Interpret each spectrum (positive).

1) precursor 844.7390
major, > 40 %:
67.0550 [C5H7+] 71.0863 [C5H11+] 81.0706 [C6H9+] 83.0862 [C6H11+] 85.1018 [C6H13+] 95.0861 [C7H11+] 109.1017 [C8H13+] 121.1016 [C9H13+] 313.2741 [C19H37O3+] 523.4732 [C33H63O4+] 549.4888 [C35H65O4+]
moderate, 10–40 %:
69.0707 [C5H9+] 97.1017 [C7H13+] 119.0859 [C9H11+] 123.1172 [C9H15+] 135.1171 [C10H15+] 203.1797 [C15H23+] 261.2217 [C18H29O+] 285.2428 [C17H33O3+] 311.2585 [C19H35O3+] 571.4731 [C37H63O4+] 573.4886 [C37H65O4+]
-> [M+NH4]+ of TG 50:4, C53H94O6 (rule-based lipid annotation). Observed at 19.2 min. CE 27.5.

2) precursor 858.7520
major, > 40 %:
81.0706 [C6H9+] 83.0862 [C6H11+] 95.0861 [C7H11+] 109.1016 [C8H13+] 121.1015 [C9H13+] 135.1171 [C10H15+] 311.2583 [C19H35O3+] 587.5043 [C38H67O4+]
moderate, 10–40 %:
67.0550 [C5H7+] 69.0707 [C5H9+] 93.0705 [C7H9+] 97.1018 [C7H13+] 107.0860 [C8H11+] 123.1172 [C9H15+] 137.1327 [C10H17+] 149.1326 [C11H17+] 237.2214 [C16H29O+] 547.4730 [C35H63O4+] 549.4884 [C35H65O4+] 559.4742 [C36H63O4+] 561.4881 [C36H65O4+] 573.4883 [C37H65O4+]
-> Lipid: TG 51:4 (C54H96O6, [M+NH4]+). Observed at 19.1 min. CE 27.5.

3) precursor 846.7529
major, > 40 %:
547.4731 [C35H63O4+] 575.5043 [C37H67O4+]
moderate, 10–40 %:
67.0550 [C5H7+] 69.0707 [C5H9+] 81.0706 [C6H9+] 83.0862 [C6H11+] 95.0861 [C7H11+] 97.1017 [C7H13+] 109.1016 [C8H13+] 111.1173 [C8H15+] 121.1015 [C9H13+] 123.1172 [C9H15+] 135.1171 [C10H15+] 149.1327 [C11H17+] 237.2216 [C16H29O+] 549.4887 [C35H65O4+] 573.4885 [C37H65O4+]
minor, ≤ 10 %:
71.0863 [C5H11+] 93.0705 [C7H9+] 137.1327 [C10H17+] 219.2110 [C16H27+] 265.2529 [C18H33O+]
-> Lipid: TG 50:3 (C53H96O6, [M+NH4]+). Observed at 19.4 min. CE 27.5.

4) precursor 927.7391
major, > 40 %:
927.7401 [C59H100NaO6+ precursor]
moderate, 10–40 %:
74.0971 575.5053 597.4857 [C37H66NaO4+] 645.4860 [C41H66NaO4+] 673.5176 [C43H70NaO4+]
minor, ≤ 10 %:
67.0550 [C5H7+] 81.0706 [C6H9+] 83.0861 [C6H11+] 91.0551 [C7H7+] 93.0705 [C7H9+] 95.0862 [C7H11+] 97.0073 103.0789 103.0827 119.0859 [C9H11+] 121.1016 [C9H13+] 135.1171 [C10H15+] 353.2458 [C22H34NaO2+] 577.3632 623.5043 651.5368
-> C59H100NaO6+; most likely C59H100O6 as [M+Na]+. No structure assigned. Class: Glycerolipids. Estimated probability 0.94. Observed at 19.0 min. CE 27.5.

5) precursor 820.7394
major, > 40 %:
547.4732 [C35H63O4+] 549.4890 [C35H65O4+]
moderate, 10–40 %:
57.0707 [C4H9+] 67.0550 [C5H7+] 69.0707 [C5H9+] 71.0863 [C5H11+] 81.0706 [C6H9+] 83.0862 [C6H11+] 85.1018 [C6H13+] 95.0861 [C7H11+] 97.1017 [C7H13+] 109.1016 [C8H13+] 111.1173 [C8H15+] 121.1015 [C9H13+] 123.1172 [C9H15+] 135.1171 [C10H15+] 137.1327 [C10H17+] 237.2216 [C16H29O+] 521.4575 [C33H61O4+]
minor, ≤ 10 %:
149.1327 [C11H17+] 219.2110 [C16H27+] 575.5043 [C37H67O4+]
-> Lipid: TG 48:2 (C51H94O6, [M+NH4]+). Observed at 19.2 min. CE 27.5.

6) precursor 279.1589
major, > 40 %:
149.0236 [C8H5O3+ (loss of C8H18O)]
moderate, 10–40 %:
57.0708 [C4H9+] 191.0706 [C11H11O3+ (loss of C5H12O)] 209.0812 [C11H13O4+ (loss of C5H10)]
minor, ≤ 10 %:
167.0342 [C8H7O4+ (loss of C8H16)]
-> C16H23O4+; most likely C16H22O4 as [M+H]+. No structure assigned. Class: Benzene and substituted derivatives. Estimated probability 0.96. Observed at 19.3 min. CE 27.5.
Possible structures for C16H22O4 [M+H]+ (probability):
- 0.06 2-O-pentan-2-yl 1-O-propyl benzene-1,2-dicarboxylate, CCCOC(=O)c1ccccc1C(=O)OC(C)CCC
- 0.04 Dibutyl phthalate, CCCCOC(=O)c1ccccc1C(=O)OCCCC
- 0.03 Diisobutyl phthalate, CC(C)COC(=O)c1ccccc1C(=O)OCC(C)C
- 0.87 not listed

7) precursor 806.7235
major, > 40 %:
81.0706 [C6H9+] 83.0863 [C6H11+] 95.0861 [C7H11+] 521.4574 [C33H61O4+] 533.4575 [C34H61O4+] 535.4730 [C34H63O4+]
moderate, 10–40 %:
57.0707 [C4H9+] 67.0550 [C5H7+] 69.0707 [C5H9+] 71.0863 [C5H11+] 85.1018 [C6H13+] 97.1018 [C7H13+] 109.1017 [C8H13+] 111.1173 [C8H15+] 121.1016 [C9H13+] 123.1172 [C9H15+] 135.1171 [C10H15+] 137.1328 [C10H17+] 237.2216 [C16H29O+] 547.4733 [C35H63O4+] 549.4888 [C35H65O4+] 563.5043 [C36H67O4+]
-> triacylglycerol; TG 47:2; C50H92O6; [M+NH4]+. Sum composition; the individual chains are not resolved. Observed at 19.1 min. CE 27.5.

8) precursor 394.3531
major, > 40 %:
89.0603 133.0862 195.1230 [C8H19O5+ (loss of C13H29N)]
moderate, 10–40 %:
97.0064 107.0708 [C4H11O3+] 151.0965 [C6H15O4+] 177.1121
minor, ≤ 10 %:
71.0863 [C5H11+] 87.0447 [C4H7O2+] 121.1223 149.1177 [C7H17O3+] 295.3575 377.2635
-> C21H48NO5+; most likely C21H44O5 as [M+NH4]+. No structure assigned. Class: Organooxygen compounds. Estimated probability 0.96. Observed at 19.3 min. CE 27.5.
Possible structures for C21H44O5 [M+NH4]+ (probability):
- 0.13 2-[2-[2-(2-tridecoxyethoxy)ethoxy]ethoxy]ethanol, CCCCCCCCCCCCCOCCOCCOCCOCCO
- 0.06 2-[2-[2-(2-tridecan-7-yloxyethoxy)ethoxy]ethoxy]ethanol, CCCCCCC(CCCCCC)OCCOCCOCCOCCO
- 0.04 CCCCCCCCCCCC(C)OCCOCCOCCOCCO (in silico)
- 0.77 not listed

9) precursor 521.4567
major, > 40 %:
57.0707 [C4H9+] 67.0551 [C5H7+] 69.0707 [C5H9+] 71.0863 [C5H11+] 81.0706 [C6H9+] 83.0862 [C6H11+] 85.1018 [C6H13+] 95.0861 [C7H11+] 97.1017 [C7H13+] 109.1017 [C8H13+] 121.1016 [C9H13+] 521.4576 [C33H61O4+ precursor]
moderate, 10–40 %:
55.0551 [C4H7+] 93.0705 [C7H9+] 97.0056 97.0091 107.0861 [C8H11+] 111.1173 [C8H15+] 123.1171 [C9H15+] 135.1170 [C10H15+] 137.1330 [C10H17+] 237.2216 [C16H29O+]
-> Ion formula C33H61O4+; adduct and structure open. Class: Glycerolipids. Estimated probability 0.99. Observed at 19.3 min. CE 27.5.

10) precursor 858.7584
major, > 40 %:
67.0551 [C5H7+] 81.0706 [C6H9+] 83.0863 [C6H11+] 95.0861 [C7H11+] 97.0057 97.1017 [C7H13+] 109.1016 [C8H13+] 121.1015 [C9H13+] 549.4888 [C35H65O4+] 563.5049 [C36H67O4+]
moderate, 10–40 %:
69.0707 [C5H9+] 71.0863 [C5H11+] 97.0092 123.1173 [C9H15+] 135.1172 [C10H15+] 137.1327 [C10H17+] 311.2586 [C19H35O3+] 521.4562 561.4902 [C36H65O4+] 573.4873 585.4882 [C38H65O4+] 587.5032
-> Lipid: TG 51:4 (C54H96O6, [M+NH4]+). Observed at 19.3 min. CE 27.5.

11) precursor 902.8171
major, > 40 %:
74.0972
moderate, 10–40 %:
97.0070 100.1126
minor, ≤ 10 %:
83.0862 [C6H11+]
-> Ion formula C57H108NO6+; adduct and structure open. Class: Glycerolipids. Estimated probability 0.98. Observed at 19.3 min. CE 27.5.

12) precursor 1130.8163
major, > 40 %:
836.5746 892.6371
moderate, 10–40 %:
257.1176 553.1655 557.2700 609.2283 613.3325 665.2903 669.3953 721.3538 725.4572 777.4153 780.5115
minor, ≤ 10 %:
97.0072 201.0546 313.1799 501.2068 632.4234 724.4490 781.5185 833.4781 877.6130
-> Not annotated. Observed at 19.2 min. CE 27.5.

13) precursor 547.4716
major, > 40 %:
67.0550 [C5H7+] 69.0707 [C5H9+] 81.0706 [C6H9+] 83.0862 [C6H11+] 95.0861 [C7H11+] 97.1017 [C7H13+] 109.1016 [C8H13+] 121.1015 [C9H13+] 135.1171 [C10H15+] 547.4727 [C35H63O4+ precursor]
moderate, 10–40 %:
55.0551 [C4H7+] 57.0707 [C4H9+] 93.0705 [C7H9+] 97.0071 107.0860 [C8H11+] 111.1173 [C8H15+] 123.1172 [C9H15+] 137.1327 [C10H17+] 149.1327 [C11H17+] 163.1484 [C12H19+] 219.2111 [C16H27+] 237.2216 [C16H29O+]
-> Ion formula C35H63O4+; adduct and structure open. Class: Glycerolipids. Estimated probability 0.99. Observed at 19.1 min. CE 27.5.

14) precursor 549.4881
major, > 40 %:
57.0708 [C4H9+] 67.0550 [C5H7+] 69.0707 [C5H9+] 71.0863 [C5H11+] 81.0706 [C6H9+] 83.0862 [C6H11+] 85.1019 [C6H13+] 95.0861 [C7H11+] 97.1018 [C7H13+] 109.1017 [C8H13+] 549.4887 [C35H65O4+ precursor]
moderate, 10–40 %:
55.0551 [C4H7+] 93.0705 [C7H9+] 107.0860 [C8H11+] 111.1173 [C8H15+] 121.1016 [C9H13+] 123.1172 [C9H15+] 135.1171 [C10H15+] 137.1327 [C10H17+] 149.1328 [C11H17+] 219.2110 [C16H27+] 237.2216 [C16H29O+]
-> Ion formula C35H65O4+; adduct and structure open. Class: Glycerolipids. Estimated probability 1.00. Observed at 19.2 min. CE 27.5.

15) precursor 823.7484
major, > 40 %:
69.0707 [C5H9+] 81.0706 [C6H9+] 83.0862 [C6H11+] 95.0861 [C7H11+] 97.1018 [C7H13+] 109.1017 [C8H13+] 522.4606 523.4640 524.4669 550.4908 551.4954 552.4985 577.5110 [C36H67NO4+•] 578.5142
moderate, 10–40 %:
67.0550 [C5H7+] 71.0863 [C5H11+] 96.0894 121.1016 [C9H13+] 123.1172 [C9H15+] 135.1171 [C10H15+] 549.4820 576.5082
-> Ion formula C50H99N2O6+; adduct and structure open. Another ion of the same compound would help confirm this. Estimated probability 0.92. Observed at 19.2 min. CE 27.5.

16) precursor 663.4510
major, > 40 %:
495.2667 [C30H40O4P+ (loss of C12H24)]
moderate, 10–40 %:
439.2041 [C26H32O4P+] 551.3292 [C34H48O4P+ (loss of C8H16)] 555.3249
minor, ≤ 10 %:
55.0297 57.0707 65.9249 383.1414 [C22H24O4P+] 607.3918 [C38H56O4P+ (loss of C4H8)] 611.3862
-> Tris(2,4-di-tert-butylphenyl)phosphate, C42H63O4P, [M+H]+, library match (level 2). SMILES CC(C)(C)c1ccc(OP(=O)(Oc2ccc(C(C)(C)C)cc2C(C)(C)C)Oc2ccc(C(C)(C)C)cc2C(C)(C)C)c(C(C)(C)C)c1. Class: Organic phosphoric acids and derivatives. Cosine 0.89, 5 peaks. Observed at 19.3 min. CE 27.5.

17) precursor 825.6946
major, > 40 %:
825.6951 [C51H94NaO6+ precursor]
moderate, 10–40 %:
521.4573 543.4393 [C33H60NaO4+] 549.4885 571.4703 [C35H64NaO4+] 575.5041 597.4862 [C37H66NaO4+]
minor, ≤ 10 %:
67.0550 [C5H7+] 69.0707 [C5H9+] 71.0863 [C5H11+] 81.0706 [C6H9+] 83.0862 [C6H11+] 95.0861 [C7H11+] 97.1017 [C7H13+] 109.1016 [C8H13+] 111.1172 [C8H15+] 121.1016 [C9H13+] 123.1171 [C9H15+] 135.1170 [C10H15+] 237.2215 [C16H29O+] 547.4734 569.4543 [C35H62NaO4+]
-> C51H94NaO6+; most likely C51H94O6 as [M+Na]+. No structure assigned. Class: Glycerolipids. Estimated probability 0.96. Observed at 19.1 min. CE 27.5.

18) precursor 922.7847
major, > 40 %:
67.0550 [C5H7+] 81.0706 [C6H9+] 83.0862 [C6H11+] 95.0861 [C7H11+] 109.1016 [C8H13+] 121.1016 [C9H13+] 135.1171 [C10H15+] 575.5045 [C37H67O4+]
moderate, 10–40 %:
69.0707 [C5H9+] 79.0549 [C6H7+] 91.0549 [C7H7+] 93.0705 [C7H9+] 97.1017 [C7H13+] 105.0704 [C8H9+] 107.0860 [C8H11+] 119.0860 [C9H11+] 123.1172 [C9H15+] 131.0858 [C10H11+] 133.1014 [C10H13+] 201.1642 [C15H21+] 339.2897 [C21H39O3+] 623.5036 [C41H67O4+]
-> Level 3: TG 56:7 | C59H100O6 | [M+NH4]+. Observed at 19.2 min. CE 27.5.

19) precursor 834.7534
major, > 40 %:
67.0550 [C5H7+] 69.0706 [C5H9+] 81.0706 [C6H9+] 83.0862 [C6H11+] 95.0862 [C7H11+] 97.0080 97.1018 [C7H13+] 109.1017 [C8H13+] 123.1171 [C9H15+] 137.1328 [C10H17+] 237.2218 [C16H29O+] 547.4747 [C35H63O4+] 549.4884 [C35H65O4+] 563.5010
moderate, 10–40 %:
89.0604 97.0051 110.1051 121.1014 [C9H13+] 135.1172 [C10H15+] 210.1642 518.4236 582.1299
-> C52H100NO6+; most likely C52H96O6 as [M+NH4]+. No structure assigned. Class: Glycerolipids. Estimated probability 0.91. Observed at 19.2 min. CE 27.5.

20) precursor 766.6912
major, > 40 %:
95.0861 [C7H11+] 493.4259 [C31H57O4+] 495.4413 [C31H59O4+] 521.4577 [C33H61O4+]
moderate, 10–40 %:
57.0707 [C4H9+] 67.0551 [C5H7+] 69.0707 [C5H9+] 71.0863 [C5H11+] 81.0706 [C6H9+] 83.0862 [C6H11+] 85.1018 [C6H13+] 97.0074 97.1017 [C7H13+] 102.1282 109.1016 [C8H13+] 111.1172 [C8H15+] 121.1015 [C9H13+] 123.1172 [C9H15+] 135.1169 [C10H15+] 523.4728 [C33H63O4+] 549.4888 [C35H65O4+] 551.5040 [C35H67O4+]
-> Ion formula C47H92NO6+; adduct and structure open. Class: Glycerolipids. Estimated probability 1.00. Observed at 19.1 min. CE 27.5.

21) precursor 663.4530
major, > 40 %:
495.2669 [C30H40O4P+ (loss of C12H24)]
moderate, 10–40 %:
439.2041 [C26H32O4P+] 551.3297 [C34H48O4P+ (loss of C8H16)] 555.3248
minor, ≤ 10 %:
55.0297 97.0085 383.1406 607.3919 [C38H56O4P+ (loss of C4H8)] 611.3867
-> Tris(2,4-di-tert-butylphenyl)phosphate, C42H63O4P, [M+H]+, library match (level 2). SMILES CC(C)(C)c1ccc(OP(=O)(Oc2ccc(C(C)(C)C)cc2C(C)(C)C)Oc2ccc(C(C)(C)C)cc2C(C)(C)C)c(C(C)(C)C)c1. (Organic phosphoric acids and derivatives). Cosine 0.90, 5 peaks. Observed at 19.2 min. CE 27.5.

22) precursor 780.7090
major, > 40 %:
57.0708 [C4H9+] 81.0706 [C6H9+] 95.0861 [C7H11+] 109.1016 [C8H13+] 507.4418 [C32H59O4+] 509.4572 [C32H61O4+] 521.4572 [C33H61O4+] 535.4727 [C34H63O4+] 537.4885 [C34H65O4+]
moderate, 10–40 %:
67.0550 [C5H7+] 69.0707 [C5H9+] 71.0864 [C5H11+] 83.0862 [C6H11+] 85.1019 [C6H13+] 97.0066 97.1017 [C7H13+] 111.1174 [C8H15+] 121.1015 [C9H13+] 123.1171 [C9H15+] 135.1172 [C10H15+] 285.2429 [C17H33O3+] 523.4727 [C33H63O4+]
-> Ion formula C48H94NO6+; adduct and structure open. Class: Glycerolipids. Estimated probability 1.00. Observed at 19.2 min. CE 27.5.

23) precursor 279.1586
major, > 40 %:
149.0236 [C8H5O3+ (loss of C8H18O)]
moderate, 10–40 %:
57.0707 [C4H9+] 191.0705 [C11H11O3+ (loss of C5H12O)] 209.0811 [C11H13O4+ (loss of C5H10)]
minor, ≤ 10 %:
167.0341 [C8H7O4+ (loss of C8H16)]
-> C16H23O4+; most likely C16H22O4 as [M+H]+. No structure assigned. Class: Benzene and substituted derivatives. Estimated probability 0.96. Observed at 19.1 min. CE 27.5.
Possible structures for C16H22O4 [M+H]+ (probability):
- 0.06 2-O-pentan-2-yl 1-O-propyl benzene-1,2-dicarboxylate, CCCOC(=O)c1ccccc1C(=O)OC(C)CCC
- 0.04 Dibutyl phthalate, CCCCOC(=O)c1ccccc1C(=O)OCCCC
- 0.03 Diisobutyl phthalate, CC(C)COC(=O)c1ccccc1C(=O)OCC(C)C
- 0.87 not listed

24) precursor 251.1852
major, > 40 %:
59.0500 [C3H7O+ (loss of C9H20O4)]
moderate, 10–40 %:
89.0604 [C4H9O2+ (loss of C8H18O3)] 98.9847 101.0967 [C6H13O+ (loss of C6H14O4)] 117.0914 [C6H13O2+ (loss of C6H14O3)] 159.0420
minor, ≤ 10 %:
57.0344 [C3H5O+ (loss of C9H22O4)] 83.0863 [C6H11+ (loss of C6H16O5)] 97.0076 133.0863 [C6H13O3+ (loss of C6H14O2)] 153.0703
-> C12H27O5+; most likely C12H26O5 as [M+H]+. No structure assigned. Class: Organooxygen compounds. Estimated probability 0.98. Observed at 19.3 min. CE 27.5.
Possible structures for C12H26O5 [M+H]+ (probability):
- 0.31 Tetrapropylene glycol, CC(O)COC(C)COC(C)COC(C)CO
- 0.06 1-[2-[2-(2-hydroxypropoxy)propoxy]propoxy]propan-2-ol, CC(O)COCC(C)OCC(C)OCC(C)O
- 0.05 3-[3-[3-(3-hydroxypropoxy)propoxy]propoxy]propan-1-ol, OCCCOCCCOCCCOCCCO
- 0.03 CC(O)COC(C)COCC(C)OCC(C)O
- 0.55 not listed

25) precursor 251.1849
major, > 40 %:
59.0500 [C3H7O+ (loss of C9H20O4)] 98.9847
moderate, 10–40 %:
89.0603 [C4H9O2+ (loss of C8H18O3)] 101.0966 [C6H13O+ (loss of C6H14O4)] 117.0914 [C6H13O2+ (loss of C6H14O3)] 159.0419
minor, ≤ 10 %:
57.0343 [C3H5O+ (loss of C9H22O4)] 83.0862 [C6H11+ (loss of C6H16O5)] 119.1071 [C6H15O2+ (loss of C6H12O3)] 149.0236 149.1176 [C7H17O3+ (loss of C5H10O2)] 153.0702 233.0362
-> C12H27O5+; most likely C12H26O5 as [M+H]+. No structure assigned. Class: Organooxygen compounds. Estimated probability 0.98. Observed at 19.1 min. CE 27.5.
Possible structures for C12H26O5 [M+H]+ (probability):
- 0.31 Tetrapropylene glycol, CC(O)COC(C)COC(C)COC(C)CO
- 0.06 1-[2-[2-(2-hydroxypropoxy)propoxy]propoxy]propan-2-ol, CC(O)COCC(C)OCC(C)OCC(C)O
- 0.05 3-[3-[3-(3-hydroxypropoxy)propoxy]propoxy]propan-1-ol, OCCCOCCCOCCCOCCCO
- 0.03 CC(O)COC(C)COCC(C)OCC(C)O
- 0.55 not listed

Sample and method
Organism: Homo sapiens
Acquired on: Thermo Q Exactive Orbitrap
Study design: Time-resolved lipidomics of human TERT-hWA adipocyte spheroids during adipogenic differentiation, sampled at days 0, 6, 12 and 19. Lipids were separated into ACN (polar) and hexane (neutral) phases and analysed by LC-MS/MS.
Sample: strain: TERT-hWA; extract: hexane phase; method: hexane phase; reversed phase C18; positive mode; material: Adipocyte spheroids; treatment: adipogenic differentiation cocktail; time: day 12
Data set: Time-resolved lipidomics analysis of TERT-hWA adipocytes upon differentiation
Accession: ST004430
